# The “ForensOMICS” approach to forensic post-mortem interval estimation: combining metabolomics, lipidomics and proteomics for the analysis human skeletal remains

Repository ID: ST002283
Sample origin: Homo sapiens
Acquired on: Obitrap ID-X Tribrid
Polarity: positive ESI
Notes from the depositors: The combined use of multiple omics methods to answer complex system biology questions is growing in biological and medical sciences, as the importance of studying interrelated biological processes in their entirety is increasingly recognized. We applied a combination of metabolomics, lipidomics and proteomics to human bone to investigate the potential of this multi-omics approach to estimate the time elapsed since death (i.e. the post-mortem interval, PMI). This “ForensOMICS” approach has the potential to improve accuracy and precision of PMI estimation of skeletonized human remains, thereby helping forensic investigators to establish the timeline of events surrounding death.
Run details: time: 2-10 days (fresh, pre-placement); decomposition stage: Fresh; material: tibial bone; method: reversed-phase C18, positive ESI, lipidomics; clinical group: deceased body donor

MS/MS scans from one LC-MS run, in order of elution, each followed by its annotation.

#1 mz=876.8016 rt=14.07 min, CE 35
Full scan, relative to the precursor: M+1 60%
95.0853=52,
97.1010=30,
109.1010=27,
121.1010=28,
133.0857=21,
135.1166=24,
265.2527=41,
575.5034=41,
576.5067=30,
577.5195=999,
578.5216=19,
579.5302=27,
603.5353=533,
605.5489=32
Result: [M+NH4]+ of TG 52:2, C55H102O6 (rule-based lipid annotation).
Peaks: 95.0853: C7H11+; 265.2527: C18H33O+; 575.5034: C37H67O4+; 577.5195: C37H69O4+; 603.5353: C39H71O4+

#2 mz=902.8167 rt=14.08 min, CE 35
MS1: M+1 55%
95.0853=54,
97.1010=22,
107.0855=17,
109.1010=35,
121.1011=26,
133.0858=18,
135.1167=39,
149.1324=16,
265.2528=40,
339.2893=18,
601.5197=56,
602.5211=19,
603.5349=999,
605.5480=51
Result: Level 3: TG 54:3 | C57H104O6 | [M+NH4]+.
Peaks: 95.0853: C7H11+; 601.5197: C39H69O4+; 603.5349: C39H71O4+; 605.5480: C39H73O4+

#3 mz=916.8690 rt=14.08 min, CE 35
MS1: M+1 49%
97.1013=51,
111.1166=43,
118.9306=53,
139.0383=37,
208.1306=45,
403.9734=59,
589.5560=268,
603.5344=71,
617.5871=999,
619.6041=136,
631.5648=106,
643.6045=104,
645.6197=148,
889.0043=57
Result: Ion formula probably C59H114NO5+.
Peaks: 97.1013: C7H13+; 111.1166: C8H15+; 589.5560: C39H73O3+; 603.5344: C39H71O4+; 617.5871: C41H77O3+; 619.6041: C41H79O3+; 631.5648: C41H75O4+; 643.6045: C43H79O3+; 645.6197: C43H81O3+

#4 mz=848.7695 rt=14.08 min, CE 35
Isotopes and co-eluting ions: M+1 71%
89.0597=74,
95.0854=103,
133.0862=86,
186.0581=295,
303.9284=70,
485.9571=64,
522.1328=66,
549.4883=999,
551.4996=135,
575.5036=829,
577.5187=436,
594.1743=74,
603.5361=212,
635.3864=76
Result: Level 3: TG 50:2 | C53H98O6 | [M+NH4]+.
Peaks: 95.0854: C7H11+; 549.4883: C35H65O4+; 575.5036: C37H67O4+; 577.5187: C37H69O4+; 603.5361: C39H71O4+

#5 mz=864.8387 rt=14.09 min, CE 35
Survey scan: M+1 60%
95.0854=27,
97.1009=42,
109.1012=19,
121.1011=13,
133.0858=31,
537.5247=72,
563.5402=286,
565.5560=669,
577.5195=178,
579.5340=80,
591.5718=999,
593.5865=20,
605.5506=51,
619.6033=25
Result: Ion formula probably C55H110NO5+.
Peaks: 97.1009: C7H13+; 537.5247: C35H69O3+; 563.5402: C37H71O3+; 565.5560: C37H73O3+; 579.5340: C37H71O4+; 591.5718: C39H75O3+

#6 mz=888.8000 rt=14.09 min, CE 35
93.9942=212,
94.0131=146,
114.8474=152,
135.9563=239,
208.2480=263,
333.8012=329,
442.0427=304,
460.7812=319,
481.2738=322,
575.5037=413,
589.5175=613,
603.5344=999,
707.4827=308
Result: Level 3: TG 53:3 | C56H102O6 | [M+NH4]+.
Peaks: 94.0131: CH4NO4+; 575.5037: C37H67O4+; 589.5175: C38H69O4+; 603.5344: C39H71O4+

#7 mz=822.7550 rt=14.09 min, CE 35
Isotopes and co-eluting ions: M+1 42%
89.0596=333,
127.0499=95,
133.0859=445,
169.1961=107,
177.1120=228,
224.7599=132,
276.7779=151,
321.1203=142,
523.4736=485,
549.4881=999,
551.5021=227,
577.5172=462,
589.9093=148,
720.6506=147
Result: Level 3: TG 48:1 | C51H96O6 | [M+NH4]+. Only the total of carbons and double bonds is known.
Peaks: 523.4736: C33H63O4+; 549.4881: C35H65O4+; 551.5021: C35H67O4+; 577.5172: C37H69O4+; 720.6506: C45H86NO5+

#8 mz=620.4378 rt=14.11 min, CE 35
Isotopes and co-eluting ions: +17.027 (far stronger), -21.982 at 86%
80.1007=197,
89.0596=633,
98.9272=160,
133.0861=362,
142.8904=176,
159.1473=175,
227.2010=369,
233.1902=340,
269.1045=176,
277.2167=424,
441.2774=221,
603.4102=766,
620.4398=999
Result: The ion is C32H62NO10+. Estimated probability 0.97.
Peaks: 89.0596: C4H9O2+; 227.2010: C14H27O2+; 233.1902: C16H25O+; 269.1045: C16H15NO3+•; 277.2167: C18H29O2+; 603.4102: C32H59O10+; 620.4398: C32H62NO10+ precursor

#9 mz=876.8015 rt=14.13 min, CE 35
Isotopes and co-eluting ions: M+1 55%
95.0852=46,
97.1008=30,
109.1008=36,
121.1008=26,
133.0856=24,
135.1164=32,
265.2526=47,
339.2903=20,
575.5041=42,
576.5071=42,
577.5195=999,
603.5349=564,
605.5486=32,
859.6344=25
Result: [M+NH4]+ of TG 52:2, C55H102O6 (rule-based lipid annotation).
Peaks: 95.0852: C7H11+; 265.2526: C18H33O+; 575.5041: C37H67O4+; 577.5195: C37H69O4+; 603.5349: C39H71O4+

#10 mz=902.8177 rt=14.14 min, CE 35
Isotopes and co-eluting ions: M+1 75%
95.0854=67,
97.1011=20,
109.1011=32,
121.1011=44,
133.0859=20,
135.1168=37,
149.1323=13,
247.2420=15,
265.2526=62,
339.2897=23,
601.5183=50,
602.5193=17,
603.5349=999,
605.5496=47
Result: Lipid: TG 54:3 (C57H104O6, [M+NH4]+).
Peaks: 95.0854: C7H11+; 121.1011: C9H13+; 265.2526: C18H33O+; 601.5183: C39H69O4+; 603.5349: C39H71O4+; 605.5496: C39H73O4+

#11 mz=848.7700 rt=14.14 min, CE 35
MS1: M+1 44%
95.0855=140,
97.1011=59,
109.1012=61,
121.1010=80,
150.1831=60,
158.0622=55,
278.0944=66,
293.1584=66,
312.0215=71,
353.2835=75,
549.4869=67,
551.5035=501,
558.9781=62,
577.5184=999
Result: Ion formula probably C53H102NO6+.
Peaks: 95.0855: C7H11+; 97.1011: C7H13+; 109.1012: C8H13+; 121.1010: C9H13+; 353.2835: C25H37O+; 549.4869: C35H65O4+; 551.5035: C35H67O4+; 577.5184: C37H69O4+

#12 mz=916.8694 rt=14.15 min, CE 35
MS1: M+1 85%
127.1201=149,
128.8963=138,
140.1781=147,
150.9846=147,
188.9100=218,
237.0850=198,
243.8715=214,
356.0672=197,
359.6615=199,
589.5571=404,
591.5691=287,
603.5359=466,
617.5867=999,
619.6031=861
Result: Ion C59H114NO5+, likely [M+NH4]+ of C59H110O5; structure open. Estimated probability 1.00.
Peaks: 589.5571: C39H73O3+; 591.5691: C39H75O3+; 603.5359: C39H71O4+; 617.5867: C41H77O3+; 619.6031: C41H79O3+

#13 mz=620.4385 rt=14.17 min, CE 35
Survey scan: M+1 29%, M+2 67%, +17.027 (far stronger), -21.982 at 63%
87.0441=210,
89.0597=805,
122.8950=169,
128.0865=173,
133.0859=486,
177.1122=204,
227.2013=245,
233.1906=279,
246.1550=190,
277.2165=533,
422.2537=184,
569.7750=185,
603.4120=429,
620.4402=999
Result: The ion is C32H62NO10+. Estimated probability 0.97.
Peaks: 87.0441: C4H7O2+; 89.0597: C4H9O2+; 177.1122: C8H17O4+; 227.2013: C14H27O2+; 233.1906: C16H25O+; 277.2165: C18H29O2+; 603.4120: C32H59O10+; 620.4402: C32H62NO10+ precursor

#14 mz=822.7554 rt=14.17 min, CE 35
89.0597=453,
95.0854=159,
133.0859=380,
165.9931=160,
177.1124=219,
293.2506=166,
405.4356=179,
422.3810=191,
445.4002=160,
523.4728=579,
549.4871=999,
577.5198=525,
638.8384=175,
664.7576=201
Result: Ion C51H100NO6+, likely [M+NH4]+ of C51H96O6; structure open. Estimated probability 0.96.
Peaks: 95.0854: C7H11+; 523.4728: C33H63O4+; 549.4871: C35H65O4+; 577.5198: C37H69O4+

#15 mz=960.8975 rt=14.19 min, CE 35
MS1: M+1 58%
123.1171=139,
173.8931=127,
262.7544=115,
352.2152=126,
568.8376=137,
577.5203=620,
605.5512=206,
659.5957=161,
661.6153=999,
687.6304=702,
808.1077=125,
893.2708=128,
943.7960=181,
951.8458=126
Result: [M+NH4]+ of TG 58:2, C61H114O6 (rule-based lipid annotation).
Peaks: 123.1171: C9H15+; 577.5203: C37H69O4+; 605.5512: C39H73O4+; 659.5957: C43H79O4+; 661.6153: C43H81O4+; 687.6304: C45H83O4+

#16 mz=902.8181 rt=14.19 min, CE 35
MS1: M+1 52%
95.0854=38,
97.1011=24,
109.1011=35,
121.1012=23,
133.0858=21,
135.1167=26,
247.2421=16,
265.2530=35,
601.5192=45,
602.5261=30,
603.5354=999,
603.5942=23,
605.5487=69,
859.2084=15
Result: triacylglycerol; TG 54:3; C57H104O6; [M+NH4]+.
Peaks: 601.5192: C39H69O4+; 603.5354: C39H71O4+; 605.5487: C39H73O4+

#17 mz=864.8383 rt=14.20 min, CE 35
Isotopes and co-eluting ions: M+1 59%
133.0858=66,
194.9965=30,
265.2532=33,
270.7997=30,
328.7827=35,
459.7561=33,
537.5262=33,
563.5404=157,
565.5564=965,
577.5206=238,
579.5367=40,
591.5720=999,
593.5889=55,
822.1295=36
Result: Ion formula probably C55H110NO5+.
Peaks: 563.5404: C37H71O3+; 565.5564: C37H73O3+; 591.5720: C39H75O3+; 593.5889: C39H77O3+

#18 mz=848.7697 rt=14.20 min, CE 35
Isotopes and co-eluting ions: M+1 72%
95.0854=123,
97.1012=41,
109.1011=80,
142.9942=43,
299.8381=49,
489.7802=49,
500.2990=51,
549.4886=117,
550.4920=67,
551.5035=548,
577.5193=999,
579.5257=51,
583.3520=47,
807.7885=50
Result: Ion formula probably C53H102NO6+.
Peaks: 95.0854: C7H11+; 97.1012: C7H13+; 109.1011: C8H13+; 549.4886: C35H65O4+; 551.5035: C35H67O4+; 577.5193: C37H69O4+

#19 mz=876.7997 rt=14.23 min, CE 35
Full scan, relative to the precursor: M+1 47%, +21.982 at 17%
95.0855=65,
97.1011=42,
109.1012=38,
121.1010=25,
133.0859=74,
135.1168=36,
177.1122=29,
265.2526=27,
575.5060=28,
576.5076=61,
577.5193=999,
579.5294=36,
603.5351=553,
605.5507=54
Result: Lipid: TG 52:2 (C55H102O6, [M+NH4]+). Only the total of carbons and double bonds is known.
Peaks: 95.0855: C7H11+; 97.1011: C7H13+; 577.5193: C37H69O4+; 603.5351: C39H71O4+; 605.5507: C39H73O4+

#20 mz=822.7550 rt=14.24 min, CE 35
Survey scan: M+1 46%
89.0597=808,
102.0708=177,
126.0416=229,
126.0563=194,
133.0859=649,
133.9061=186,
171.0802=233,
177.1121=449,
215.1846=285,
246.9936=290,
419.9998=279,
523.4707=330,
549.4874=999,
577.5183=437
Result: Level 3: TG 48:1 | C51H96O6 | [M+NH4]+. Only the total of carbons and double bonds is known.
Peaks: 171.0802: C12H11O+; 523.4707: C33H63O4+; 549.4874: C35H65O4+; 577.5183: C37H69O4+

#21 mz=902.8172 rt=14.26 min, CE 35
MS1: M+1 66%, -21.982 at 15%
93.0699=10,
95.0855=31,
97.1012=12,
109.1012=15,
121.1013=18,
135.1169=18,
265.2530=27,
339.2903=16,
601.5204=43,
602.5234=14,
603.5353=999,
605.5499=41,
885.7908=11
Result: Level 3: TG 54:3 | C57H104O6 | [M+NH4]+.
Peaks: 601.5204: C39H69O4+; 603.5353: C39H71O4+; 605.5499: C39H73O4+

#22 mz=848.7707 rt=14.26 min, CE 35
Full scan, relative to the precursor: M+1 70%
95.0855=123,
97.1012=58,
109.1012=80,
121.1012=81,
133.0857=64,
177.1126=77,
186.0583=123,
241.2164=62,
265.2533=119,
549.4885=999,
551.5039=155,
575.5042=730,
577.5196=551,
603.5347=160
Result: Level 3: TG 50:2 | C53H98O6 | [M+NH4]+.
Peaks: 95.0855: C7H11+; 97.1012: C7H13+; 109.1012: C8H13+; 121.1012: C9H13+; 241.2164: C15H29O2+; 265.2533: C18H33O+; 549.4885: C35H65O4+; 551.5039: C35H67O4+; 575.5042: C37H67O4+; 577.5196: C37H69O4+; 603.5347: C39H71O4+

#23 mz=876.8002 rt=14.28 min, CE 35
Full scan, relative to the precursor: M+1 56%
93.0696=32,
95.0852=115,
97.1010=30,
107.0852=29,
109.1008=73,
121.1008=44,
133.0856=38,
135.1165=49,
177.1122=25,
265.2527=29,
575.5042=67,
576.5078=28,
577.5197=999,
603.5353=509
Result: Lipid: TG 52:2 (C55H102O6, [M+NH4]+).
Peaks: 95.0852: C7H11+; 109.1008: C8H13+; 121.1008: C9H13+; 135.1165: C10H15+; 575.5042: C37H67O4+; 577.5197: C37H69O4+; 603.5353: C39H71O4+

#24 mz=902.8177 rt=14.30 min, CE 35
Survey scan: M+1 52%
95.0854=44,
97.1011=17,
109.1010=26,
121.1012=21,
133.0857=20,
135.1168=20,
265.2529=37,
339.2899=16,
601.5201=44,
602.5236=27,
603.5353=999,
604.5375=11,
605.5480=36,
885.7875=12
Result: [M+NH4]+ of TG 54:3, C57H104O6 (rule-based lipid annotation).
Peaks: 95.0854: C7H11+; 601.5201: C39H69O4+; 603.5353: C39H71O4+

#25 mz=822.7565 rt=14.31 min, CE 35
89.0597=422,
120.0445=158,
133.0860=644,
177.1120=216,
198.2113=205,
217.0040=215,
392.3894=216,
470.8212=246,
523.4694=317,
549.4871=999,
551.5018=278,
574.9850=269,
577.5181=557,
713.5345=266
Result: The ion is C51H100NO6+. Class: Glycerolipids. Estimated probability 1.00.
Peaks: 392.3894: C26H50NO+; 549.4871: C35H65O4+; 551.5018: C35H67O4+; 577.5181: C37H69O4+

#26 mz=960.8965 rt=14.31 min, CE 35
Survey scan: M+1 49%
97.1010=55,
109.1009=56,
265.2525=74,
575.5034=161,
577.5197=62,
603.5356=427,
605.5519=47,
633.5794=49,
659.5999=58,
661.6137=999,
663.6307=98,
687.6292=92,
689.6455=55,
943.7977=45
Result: Level 3: TG 58:2 | C61H114O6 | [M+NH4]+. Only the total of carbons and double bonds is known.
Peaks: 97.1010: C7H13+; 109.1009: C8H13+; 265.2525: C18H33O+; 575.5034: C37H67O4+; 577.5197: C37H69O4+; 603.5356: C39H71O4+; 605.5519: C39H73O4+; 633.5794: C41H77O4+; 661.6137: C43H81O4+; 663.6307: C43H83O4+; 687.6292: C45H83O4+; 689.6455: C45H85O4+

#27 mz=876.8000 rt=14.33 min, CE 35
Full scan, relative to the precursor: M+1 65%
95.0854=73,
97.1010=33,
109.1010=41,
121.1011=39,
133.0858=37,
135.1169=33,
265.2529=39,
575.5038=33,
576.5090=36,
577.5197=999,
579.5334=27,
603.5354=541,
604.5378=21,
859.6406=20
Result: triacylglycerol; TG 52:2; C55H102O6; [M+NH4]+. Only the total of carbons and double bonds is known.
Peaks: 95.0854: C7H11+; 109.1010: C8H13+; 577.5197: C37H69O4+; 603.5354: C39H71O4+

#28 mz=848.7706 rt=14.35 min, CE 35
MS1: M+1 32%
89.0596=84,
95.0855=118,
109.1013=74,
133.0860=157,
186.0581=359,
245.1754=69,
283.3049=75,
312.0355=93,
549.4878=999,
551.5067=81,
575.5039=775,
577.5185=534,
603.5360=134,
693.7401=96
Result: [M+NH4]+ of TG 50:2, C53H98O6 (rule-based lipid annotation). Only the total of carbons and double bonds is known.
Peaks: 95.0855: C7H11+; 109.1013: C8H13+; 245.1754: C13H25O4+; 549.4878: C35H65O4+; 575.5039: C37H67O4+; 577.5185: C37H69O4+; 603.5360: C39H71O4+

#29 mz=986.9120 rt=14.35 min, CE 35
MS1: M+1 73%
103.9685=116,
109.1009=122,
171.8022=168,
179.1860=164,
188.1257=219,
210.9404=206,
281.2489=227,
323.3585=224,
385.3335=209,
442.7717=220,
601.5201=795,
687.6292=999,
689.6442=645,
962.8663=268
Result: The ion is C63H120NO6+. Estimated probability 1.00.
Peaks: 109.1009: C8H13+; 385.3335: C26H43NO+•; 601.5201: C39H69O4+; 687.6292: C45H83O4+; 689.6442: C45H85O4+

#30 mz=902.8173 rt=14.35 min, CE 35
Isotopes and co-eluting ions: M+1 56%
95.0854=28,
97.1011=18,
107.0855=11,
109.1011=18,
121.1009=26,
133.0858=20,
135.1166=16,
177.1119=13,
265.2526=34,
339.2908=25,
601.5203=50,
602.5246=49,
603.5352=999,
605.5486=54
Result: [M+NH4]+ of TG 54:3, C57H104O6 (rule-based lipid annotation).
Peaks: 601.5203: C39H69O4+; 603.5352: C39H71O4+; 605.5486: C39H73O4+
